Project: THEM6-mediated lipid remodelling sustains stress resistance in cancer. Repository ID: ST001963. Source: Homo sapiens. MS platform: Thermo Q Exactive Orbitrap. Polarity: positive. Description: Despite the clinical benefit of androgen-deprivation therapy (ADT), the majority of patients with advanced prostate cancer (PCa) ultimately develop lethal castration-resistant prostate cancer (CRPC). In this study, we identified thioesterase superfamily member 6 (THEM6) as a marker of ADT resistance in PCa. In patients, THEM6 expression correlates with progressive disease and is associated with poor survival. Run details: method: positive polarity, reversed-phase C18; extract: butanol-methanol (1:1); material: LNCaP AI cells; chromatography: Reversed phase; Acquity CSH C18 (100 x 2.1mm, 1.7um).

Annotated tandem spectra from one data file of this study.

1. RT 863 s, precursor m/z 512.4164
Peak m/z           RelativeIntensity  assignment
74.9459            4
89.0598            85                 C4H9O2+
133.0862           100                C6H13O3+
177.1128           26                 C8H17O4+
256.2631           11                 C16H34NO+
283.2623           10
327.2003           76
Annotation: Likely formula C26H54O8 ([M+NH4]+, ion C26H58NO8+). Confidence 0.96.
Candidates for C26H54O8 [M+NH4]+, with the chance of each: Dodecylheptaglycol, CCCCCCCCCCCCOCCOCCOCCOCCOCCOCCOCCO (0.30) | CCCCCCCCCCC(C)OCCOCCOCCOCCOCCOCCOCCO (in silico) (0.05) | not listed (0.65)

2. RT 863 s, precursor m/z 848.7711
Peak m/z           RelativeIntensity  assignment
61.8966            14
66.9054            13
78.1119            15
119.0416           15
130.9974           17                 C4H3O5+
321.9363           17
346.0849           17
443.7233           18
460.2983           24
549.4834           33
551.5010           73
575.5011           73
577.5170           100
740.4471           25
Annotation: [M+NH4]+ of TG 50:2, C53H98O6 (rule-based lipid annotation).

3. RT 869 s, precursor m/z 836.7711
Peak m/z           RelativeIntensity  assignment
59.0492            22                 C3H7O+
344.3257           21
443.9951           20
479.1284           22
537.4896           37                 C34H65O4+
563.5048           100                C36H67O4+
565.5178           81                 C36H69O4+
565.7875           21
577.5157           40
Annotation: Likely formula C52H98O6 ([M+NH4]+, ion C52H102NO6+). Likely class: Glycerolipids. Confidence 0.97.

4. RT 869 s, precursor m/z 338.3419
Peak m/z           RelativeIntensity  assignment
57.0701            11                 C4H9+
69.0701            14                 C5H9+
71.0857            6                  C5H11+
83.0856            27                 C6H11+
95.0857            12                 C7H11+
97.1013            23                 C7H13+
100.0758           5                  C5H10NO+
109.1010           12                 C8H13+
111.1168           16                 C8H15+
114.0917           14                 C6H12NO+
121.1013           13                 C9H13+
123.1167           5                  C9H15+
125.1324           6                  C9H17+
135.1169           12                 C10H15+
149.1328           5                  C11H17+ loss of C11H27NO
303.3046           38                 C22H39+ loss of H2O + NH3
321.3153           33                 C22H41O+ loss of NH3
338.3417           100                precursor
Annotation: Likely formula C22H43NO ([M+H]+, ion C22H44NO+). Confidence 0.97.

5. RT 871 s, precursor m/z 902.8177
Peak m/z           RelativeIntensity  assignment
81.0699            4                  C6H9+
83.0858            3
95.0861            3
97.1015            3
106.0444           2
145.9232           2
265.2537           5                  C18H33O+
480.7980           3
603.4342           3
603.5351           100                C39H71O4+
Annotation: Lipid: TG 54:3 (C57H104O6, [M+NH4]+).
